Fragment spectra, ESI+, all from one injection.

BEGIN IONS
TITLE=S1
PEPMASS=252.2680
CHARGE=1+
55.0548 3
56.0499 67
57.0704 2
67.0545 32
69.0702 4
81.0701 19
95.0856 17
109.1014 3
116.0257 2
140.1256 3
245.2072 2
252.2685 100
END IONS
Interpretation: The ion is C17H34N+. RT 5.8 min.
Peak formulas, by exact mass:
56.0499: C3H6N+ (C14H28 lost)
67.0545: C5H7+ (C12H27N lost)
69.0702: C5H9+ (C12H25N lost)
81.0701: C6H9+ (C11H25N lost)
95.0856: C7H11+ (C10H23N lost)
109.1014: C8H13+ (C9H21N lost)
252.2685: C17H34N+ (precursor)

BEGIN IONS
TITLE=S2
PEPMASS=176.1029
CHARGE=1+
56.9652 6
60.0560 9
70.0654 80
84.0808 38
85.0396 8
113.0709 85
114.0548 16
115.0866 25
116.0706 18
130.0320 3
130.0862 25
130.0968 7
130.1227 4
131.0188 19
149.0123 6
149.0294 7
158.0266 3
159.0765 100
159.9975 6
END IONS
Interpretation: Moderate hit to Citrulline, NC(=O)NCCCC(N)C(=O)O; C6H13N3O3 as [M+H]+. The formula is firmer than the structure. Belongs to Carboxylic acids and derivatives. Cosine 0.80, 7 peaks. RT 0.3 min.
Peak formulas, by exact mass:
70.0654: C4H8N+ (C2H6N2O3 lost)
113.0709: C5H9N2O+ (CH5NO2 lost)
114.0548: C5H8NO2+ (CH6N2O lost)
115.0866: C5H11N2O+ (CH3NO2 lost)
116.0706: C5H10NO2+ (CH4N2O lost)
130.0968: C5H12N3O+ (CH2O2 lost)
159.0765: C6H11N2O3+ (NH3 lost)

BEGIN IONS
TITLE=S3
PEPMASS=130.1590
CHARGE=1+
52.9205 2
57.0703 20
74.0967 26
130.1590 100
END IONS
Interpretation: The ion is C8H20N+. Class: Organonitrogen compounds. RT 11.7 min.
Peak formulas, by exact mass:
57.0703: C4H9+ (C4H11N lost)
74.0967: C4H12N+ (C4H8 lost)
130.1590: C8H20N+ (precursor)

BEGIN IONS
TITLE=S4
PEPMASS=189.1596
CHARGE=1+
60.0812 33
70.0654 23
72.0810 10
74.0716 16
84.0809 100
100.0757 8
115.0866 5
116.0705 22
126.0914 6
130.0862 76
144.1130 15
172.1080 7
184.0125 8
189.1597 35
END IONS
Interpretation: Level 3: C9H20N2O2 | [M+H]+ | Nepsilon,nepsilon,nepsilon-trimethyllysine or isomer | C[N+](C)(C)CCCCC(N)C(=O)[O-]. Compound class: Organic acids and derivatives > Carboxylic acids and derivatives. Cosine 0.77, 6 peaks. RT 0.3 min.
Peak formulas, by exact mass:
60.0812: C3H10N+ (C6H11NO2 lost)
84.0809: C5H10N+ (C4H11NO2 lost)
130.0862: C6H12NO2+ (C3H9N lost)
189.1597: C9H21N2O2+ (precursor)

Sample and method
Species: Mus musculus
MS platform: Q Exactive
Extract: methanol-water (1:1)
Method: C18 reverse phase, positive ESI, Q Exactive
Material: vagina
Sex: female
Title: ABX 3D Mouse Plates 17-21
Tags: Antibiotics, mouse models
